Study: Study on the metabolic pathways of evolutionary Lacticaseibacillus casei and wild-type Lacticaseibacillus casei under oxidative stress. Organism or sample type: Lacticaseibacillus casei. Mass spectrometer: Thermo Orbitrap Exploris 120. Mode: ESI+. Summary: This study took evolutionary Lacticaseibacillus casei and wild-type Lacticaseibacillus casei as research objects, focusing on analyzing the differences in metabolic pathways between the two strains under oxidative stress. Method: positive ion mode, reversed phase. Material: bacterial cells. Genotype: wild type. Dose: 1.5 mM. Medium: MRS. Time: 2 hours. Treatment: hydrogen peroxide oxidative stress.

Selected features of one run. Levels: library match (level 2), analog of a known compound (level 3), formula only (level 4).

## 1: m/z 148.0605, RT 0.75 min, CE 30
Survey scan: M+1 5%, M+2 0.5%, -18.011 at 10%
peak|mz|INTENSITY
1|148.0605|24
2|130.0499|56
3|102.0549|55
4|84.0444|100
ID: Losses: H2O (water) to 130.0499, CH2O2 (formic acid (or H2O + CO)) to 102.0549. Putatively glutamic acid (C5H9NO4, [M+H]+): NC(CCC(=O)O)C(=O)O Stereochemistry is not determined. Compound class: Carboxylic acids and derivatives.

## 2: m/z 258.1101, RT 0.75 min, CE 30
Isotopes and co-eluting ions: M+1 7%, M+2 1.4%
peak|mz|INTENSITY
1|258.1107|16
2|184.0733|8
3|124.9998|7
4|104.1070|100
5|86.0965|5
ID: Neutral formula C8H20NO6P ([M+H]+); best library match Glycero-3-phosphocholine, SMILES C(COP(=O)([O-])OCC(O)CO)[N+](C)(C)C. No standard was run, so an isomer is possible. (Glycerophospholipids)

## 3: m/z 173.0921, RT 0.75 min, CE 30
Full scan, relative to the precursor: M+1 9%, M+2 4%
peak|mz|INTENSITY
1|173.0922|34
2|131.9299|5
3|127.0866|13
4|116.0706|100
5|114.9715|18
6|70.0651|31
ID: Assigned ions: 127.0866 C6H11N2O+, 116.0706 C5H10NO2+, 70.0651 C4H8N+. Composition C7H13N2O3+; not identified further. Class: Carboxylic acids and derivatives. Possibly formed in the source.

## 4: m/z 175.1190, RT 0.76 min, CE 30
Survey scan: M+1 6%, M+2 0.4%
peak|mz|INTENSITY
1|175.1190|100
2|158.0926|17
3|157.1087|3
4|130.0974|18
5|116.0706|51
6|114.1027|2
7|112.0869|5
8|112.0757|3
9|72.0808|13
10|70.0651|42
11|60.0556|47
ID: Peaks explained: 116.0706 C5H10NO2+, 70.0651 C4H8N+. Level 2: Arginine | C6H14N4O2 | [M+H]+ | N=C(N)NCCCC(N)C(=O)O Regioisomers cannot be ruled out by MS2. Compound class: Organic acids and derivatives > Carboxylic acids and derivatives.

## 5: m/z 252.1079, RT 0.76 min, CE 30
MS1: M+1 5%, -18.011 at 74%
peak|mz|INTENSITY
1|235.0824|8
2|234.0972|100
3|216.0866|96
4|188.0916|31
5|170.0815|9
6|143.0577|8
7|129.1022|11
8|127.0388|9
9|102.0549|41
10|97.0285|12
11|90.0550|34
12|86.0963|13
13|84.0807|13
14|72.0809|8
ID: Assigned ions: 234.0972 C9H16NO6+, 216.0866 C9H14NO5+, 102.0549 C4H8NO2+, 90.0550 C3H8NO2+. Ion C9H18NO7+, likely [M+H]+ of C9H17NO7; structure open. Class: Carboxylic acids and derivatives.
Ranked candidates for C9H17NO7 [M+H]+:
N-(1-Deoxy-1-fructosyl)alanine, CC(NCC1(O)OC(CO)C(O)C1O)C(=O)O 17%
N-(1-deoxy-fructopyranos-1-yl)-alanine betaine, CC(NCC1(O)OCC(O)C(O)C1O)C(=O)O 11%
CC(NCC(=O)C(O)C(O)C(O)CO)C(=O)O 6%
CC(NC(C=O)C(O)C(O)C(O)CO)C(=O)O 4%
CC(NC1(CO)OCC(O)C(O)C1O)C(=O)O 4%
other 58%

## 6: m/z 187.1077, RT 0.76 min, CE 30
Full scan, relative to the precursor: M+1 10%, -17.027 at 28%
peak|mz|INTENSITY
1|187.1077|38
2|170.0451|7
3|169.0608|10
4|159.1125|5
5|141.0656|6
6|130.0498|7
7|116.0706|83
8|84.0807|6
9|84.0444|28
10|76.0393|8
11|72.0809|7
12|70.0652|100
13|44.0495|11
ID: Fragments: 130.0498 C5H8NO3+, 116.0706 C5H10NO2+, 84.0444 C4H6NO+, 76.0393 C2H6NO2+, 70.0652 C4H8N+, 44.0495 C2H6N+. Composition C8H15N2O3+; not identified further. Class: Carboxylic acids and derivatives.

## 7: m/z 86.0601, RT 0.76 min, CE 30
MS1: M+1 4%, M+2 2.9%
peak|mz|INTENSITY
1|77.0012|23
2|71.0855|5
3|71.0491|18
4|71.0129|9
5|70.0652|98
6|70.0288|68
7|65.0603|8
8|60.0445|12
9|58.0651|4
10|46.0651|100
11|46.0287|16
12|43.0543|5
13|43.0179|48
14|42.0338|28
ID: Assigned ions: 70.0288 C3H4NO+, 43.0179 C2H3O+, 42.0338 C2H4N+. Composition C4H8NO+; not identified further. Possibly formed in the source.

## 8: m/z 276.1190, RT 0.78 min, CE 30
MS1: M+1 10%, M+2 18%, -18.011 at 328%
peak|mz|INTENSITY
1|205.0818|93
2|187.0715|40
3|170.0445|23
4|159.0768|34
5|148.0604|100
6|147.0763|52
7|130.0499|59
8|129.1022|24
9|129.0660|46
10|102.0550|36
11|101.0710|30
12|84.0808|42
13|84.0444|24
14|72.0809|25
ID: Fragments: 205.0818 C7H13N2O5+, 148.0604 C5H10NO4+, 147.0763 C5H11N2O3+, 130.0499 C5H8NO3+, 129.0660 C5H9N2O2+, 84.0808 C5H10N+. Composition C10H18N3O6+; not identified further.

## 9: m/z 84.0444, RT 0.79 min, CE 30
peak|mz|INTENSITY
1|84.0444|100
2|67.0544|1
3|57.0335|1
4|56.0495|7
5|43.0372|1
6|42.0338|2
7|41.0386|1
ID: Peaks explained: 57.0335 C3H5O+, 56.0495 C3H6N+, 42.0338 C2H4N+, 41.0386 C3H5+. Composition C4H6NO+; not identified further. Possibly formed in the source.

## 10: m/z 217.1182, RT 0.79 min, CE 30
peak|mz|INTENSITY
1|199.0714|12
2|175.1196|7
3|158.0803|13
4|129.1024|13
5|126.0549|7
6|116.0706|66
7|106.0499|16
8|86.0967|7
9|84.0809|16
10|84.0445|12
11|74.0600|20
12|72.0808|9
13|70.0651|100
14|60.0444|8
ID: Ion C9H17N2O4+, likely [M+H]+ of C9H16N2O4; structure open. Class: Carboxylic acids and derivatives.

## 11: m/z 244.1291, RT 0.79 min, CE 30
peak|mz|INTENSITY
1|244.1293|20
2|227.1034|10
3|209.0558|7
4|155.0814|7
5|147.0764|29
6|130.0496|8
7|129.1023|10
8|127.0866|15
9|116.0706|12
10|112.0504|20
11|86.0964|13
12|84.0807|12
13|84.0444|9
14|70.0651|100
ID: Assigned ions: 147.0764 C5H11N2O3+, 112.0504 C4H6N3O+, 70.0651 C4H8N+. Ion C10H18N3O4+, likely [M+H]+ of C10H17N3O4; structure open.
Ranked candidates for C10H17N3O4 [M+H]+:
Pro-Gln, NC(=O)CCC(NC(=O)C1CCCN1)C(=O)O 40%
other 60%

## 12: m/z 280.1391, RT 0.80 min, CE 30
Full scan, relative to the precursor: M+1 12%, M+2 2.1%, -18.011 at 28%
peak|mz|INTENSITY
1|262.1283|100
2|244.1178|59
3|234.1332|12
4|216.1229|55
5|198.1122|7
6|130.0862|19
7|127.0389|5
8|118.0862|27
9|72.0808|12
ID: Fragments: 262.1283 C11H20NO6+, 244.1178 C11H18NO5+. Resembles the [M+H]+ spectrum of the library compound (CC(C)CC(NC(C=O)C(O)C(O)C(O)CO)C(=O)O, m/z 294.1547); the precursor differs by -CH2. Ion C11H22NO7+, neutral C11H21NO7. Probably one CH2 fewer (demethylated form or lower homolog); the site is not known. The formula is firmer than the structure.

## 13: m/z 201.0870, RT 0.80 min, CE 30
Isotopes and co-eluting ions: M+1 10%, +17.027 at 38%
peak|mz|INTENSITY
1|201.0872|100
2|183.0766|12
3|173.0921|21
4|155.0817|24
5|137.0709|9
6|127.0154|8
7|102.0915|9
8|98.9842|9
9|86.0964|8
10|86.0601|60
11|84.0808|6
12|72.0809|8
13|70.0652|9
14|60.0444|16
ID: Fragments: 173.0921 C7H13N2O3+, 155.0817 C7H11N2O2+, 86.0601 C4H8NO+. Composition C8H13N2O4+; not identified further. Class: Carboxylic acids and derivatives.

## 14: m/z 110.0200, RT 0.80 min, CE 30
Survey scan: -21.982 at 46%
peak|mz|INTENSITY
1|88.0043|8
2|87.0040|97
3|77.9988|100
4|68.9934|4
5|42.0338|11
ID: Unassigned.

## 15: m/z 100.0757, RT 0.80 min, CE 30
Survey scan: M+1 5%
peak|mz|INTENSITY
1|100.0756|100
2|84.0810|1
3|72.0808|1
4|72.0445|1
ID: Peaks explained: 72.0808 C4H10N+, 72.0445 C3H6NO+. Composition C5H10NO+; not identified further.
Ranked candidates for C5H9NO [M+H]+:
1,3,3-trimethylaziridin-2-one, CN1C(=O)C1(C)C 12%
5-methyl-4-methylidene-1,2-oxazolidine, C=C1CNOC1C 5%
4-ethyl-2,3-dihydro-1,3-oxazole, CCC1=COCN1 4%
other 79%

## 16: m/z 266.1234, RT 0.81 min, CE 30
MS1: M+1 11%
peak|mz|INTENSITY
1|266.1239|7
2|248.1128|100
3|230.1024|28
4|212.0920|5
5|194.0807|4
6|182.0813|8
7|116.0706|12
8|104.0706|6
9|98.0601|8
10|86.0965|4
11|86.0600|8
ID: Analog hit: a known compound | O=CC(NCC(O)CO)C(O)C(O)C(O)CO | [M+H]+ | delta +12.0000 | +C. Likely C10H19NO7, observed as [M+H]+. The formula is firmer than the structure.

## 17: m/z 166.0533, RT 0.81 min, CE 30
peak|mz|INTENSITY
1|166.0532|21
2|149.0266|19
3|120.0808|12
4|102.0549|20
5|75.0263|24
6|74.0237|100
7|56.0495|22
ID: The precursor loses H3N (ammonia) to 149.0266. Putatively Methionine sulfoxide (C5H11NO3S, [M+H]+): CS(=O)CCC(N)C(=O)O. Compound class: Organic acids and derivatives / Carboxylic acids and derivatives.

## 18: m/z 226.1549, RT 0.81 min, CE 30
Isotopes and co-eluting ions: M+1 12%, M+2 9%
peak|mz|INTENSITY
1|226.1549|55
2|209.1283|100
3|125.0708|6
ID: Fragments: 209.1283 C11H17N2O2+, 125.0708 C6H9N2O+. Ion C11H20N3O2+, likely [M+H]+ of C11H19N3O2; structure open. Class: Carboxylic acids and derivatives.
Ranked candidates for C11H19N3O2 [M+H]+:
NCCCCC1NC(=O)C2CCCN2C1=O 40%
other 60%

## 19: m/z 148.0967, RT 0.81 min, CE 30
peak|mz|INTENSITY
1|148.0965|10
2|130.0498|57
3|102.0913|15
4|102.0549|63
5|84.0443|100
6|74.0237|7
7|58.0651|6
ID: Assigned ions: 102.0913 C5H12NO+, 102.0549 C4H8NO2+, 84.0443 C4H6NO+, 74.0237 C2H4NO2+, 58.0651 C3H8N+. Composition C6H14NO3+; not identified further.

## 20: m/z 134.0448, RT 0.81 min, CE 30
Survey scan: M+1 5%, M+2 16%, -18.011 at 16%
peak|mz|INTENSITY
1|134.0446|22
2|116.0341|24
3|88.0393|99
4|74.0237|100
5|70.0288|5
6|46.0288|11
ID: The precursor loses H2O (water) to 116.0341, CH2O2 (formic acid (or H2O + CO)) to 88.0393, C2H4O2 (acetic acid) to 74.0237. C4H7NO4, seen as [M+H]+. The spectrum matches Aspartic acid, NC(CC(=O)O)C(=O)O (MSI level 2). No standard was run, so an isomer is possible. (Carboxylic acids and derivatives)

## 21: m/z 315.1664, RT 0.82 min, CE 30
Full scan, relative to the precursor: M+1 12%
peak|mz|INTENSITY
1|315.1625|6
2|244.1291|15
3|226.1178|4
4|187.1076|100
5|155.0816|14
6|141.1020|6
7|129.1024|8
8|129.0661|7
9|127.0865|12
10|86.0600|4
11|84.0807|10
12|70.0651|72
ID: Main product ions: 244.1291 C10H18N3O4+, 187.1076 C8H15N2O3+, 155.0816 C7H11N2O2+, 127.0865 C6H11N2O+, 84.0807 C5H10N+, 70.0651 C4H8N+. Ion C13H23N4O5+, likely [M+H]+ of C13H22N4O5; structure open. Class: Polypeptides.
Ranked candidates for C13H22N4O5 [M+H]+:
CC(N)C(=O)NCC(=O)N1CCCC1C(=O)NC(C)C(=O)O (in silico) 21%
other 79%

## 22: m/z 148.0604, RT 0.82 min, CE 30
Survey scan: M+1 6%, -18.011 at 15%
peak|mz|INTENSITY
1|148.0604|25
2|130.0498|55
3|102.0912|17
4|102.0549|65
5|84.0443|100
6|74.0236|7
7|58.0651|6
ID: Putatively glutamic acid (C5H9NO4, [M+H]+): C(CC(N)C(=O)O)C(=O)O. Belongs to Carboxylic acids and derivatives.

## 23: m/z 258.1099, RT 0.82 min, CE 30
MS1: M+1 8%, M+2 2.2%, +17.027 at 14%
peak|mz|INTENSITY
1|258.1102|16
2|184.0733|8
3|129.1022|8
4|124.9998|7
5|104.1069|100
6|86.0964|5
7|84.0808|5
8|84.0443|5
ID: Losses: C3H6O2 (methyl acetate or propionic acid) to 184.0733. Diagnostic: 184.0733 phosphocholine head group, 104.1069 choline. Glycero-3-phosphocholine, C8H20NO6P, [M+H]+, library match (level 2). SMILES [O-]P(=O)(OCC[N+](C)(C)C)OCC(O)CO A positional isomer or stereoisomer could give the same spectrum. Compound class: Glycerophospholipids.

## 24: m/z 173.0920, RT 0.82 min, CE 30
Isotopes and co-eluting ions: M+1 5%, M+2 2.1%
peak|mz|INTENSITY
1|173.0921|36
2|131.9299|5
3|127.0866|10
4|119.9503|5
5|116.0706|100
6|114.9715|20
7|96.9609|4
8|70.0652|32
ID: Assigned ions: 116.0706 C5H10NO2+, 70.0652 C4H8N+. Composition C7H13N2O3+; not identified further. Class: Carboxylic acids and derivatives. Possibly formed in the source.

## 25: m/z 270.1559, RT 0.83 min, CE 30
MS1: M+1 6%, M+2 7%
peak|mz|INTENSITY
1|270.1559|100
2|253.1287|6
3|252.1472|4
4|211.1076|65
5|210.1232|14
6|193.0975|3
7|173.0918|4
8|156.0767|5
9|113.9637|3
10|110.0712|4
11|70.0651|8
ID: Peaks explained: 211.1076 C10H15N2O3+, 210.1232 C10H16N3O2+, 70.0651 C4H8N+. Ion C11H20N5O3+, likely [M+H]+ of C11H19N5O3; structure open. Class: Carboxylic acids and derivatives.

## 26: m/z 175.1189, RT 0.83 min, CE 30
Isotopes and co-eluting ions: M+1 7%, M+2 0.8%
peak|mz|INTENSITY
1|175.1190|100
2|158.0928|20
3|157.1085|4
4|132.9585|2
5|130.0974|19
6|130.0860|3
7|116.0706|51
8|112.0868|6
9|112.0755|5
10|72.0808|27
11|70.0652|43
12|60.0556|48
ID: Fragments: 158.0928 C6H12N3O2+, 130.0974 C5H12N3O+, 116.0706 C5H10NO2+, 112.0868 C5H10N3+, 72.0808 C4H10N+, 70.0652 C4H8N+. Arginine, C6H14N4O2, [M+H]+, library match (level 2). SMILES NC(=N)NCCCC(N)C(=O)O Isomers are not excluded. (Organic acids and derivatives > Carboxylic acids and derivatives)

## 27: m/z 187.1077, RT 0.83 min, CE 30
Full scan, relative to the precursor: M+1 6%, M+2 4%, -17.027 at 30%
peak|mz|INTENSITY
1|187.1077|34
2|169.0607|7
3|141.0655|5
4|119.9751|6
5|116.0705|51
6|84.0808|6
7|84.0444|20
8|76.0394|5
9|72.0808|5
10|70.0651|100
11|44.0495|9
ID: Peaks explained: 116.0705 C5H10NO2+, 70.0651 C4H8N+. Composition C8H15N2O3+; not identified further. Class: Carboxylic acids and derivatives.

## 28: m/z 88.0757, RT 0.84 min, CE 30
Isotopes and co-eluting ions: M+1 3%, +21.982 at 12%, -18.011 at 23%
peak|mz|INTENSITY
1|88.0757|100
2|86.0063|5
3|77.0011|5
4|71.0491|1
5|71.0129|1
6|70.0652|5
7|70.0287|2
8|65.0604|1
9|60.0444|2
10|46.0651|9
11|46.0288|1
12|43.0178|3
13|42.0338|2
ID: Composition C4H10NO+; not identified further. Possibly formed in the source.

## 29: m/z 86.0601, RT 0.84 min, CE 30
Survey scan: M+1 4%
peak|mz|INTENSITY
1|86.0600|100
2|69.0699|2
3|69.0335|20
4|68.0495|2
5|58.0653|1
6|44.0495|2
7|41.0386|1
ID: Assigned ions: 69.0335 C4H5O+, 68.0495 C4H6N+. Composition C4H8NO+; not identified further.

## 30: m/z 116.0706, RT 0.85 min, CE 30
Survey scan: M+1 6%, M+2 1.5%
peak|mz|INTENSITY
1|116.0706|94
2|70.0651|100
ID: Composition C5H10NO2+; not identified further. Class: Carboxylic acids and derivatives. Possibly formed in the source.
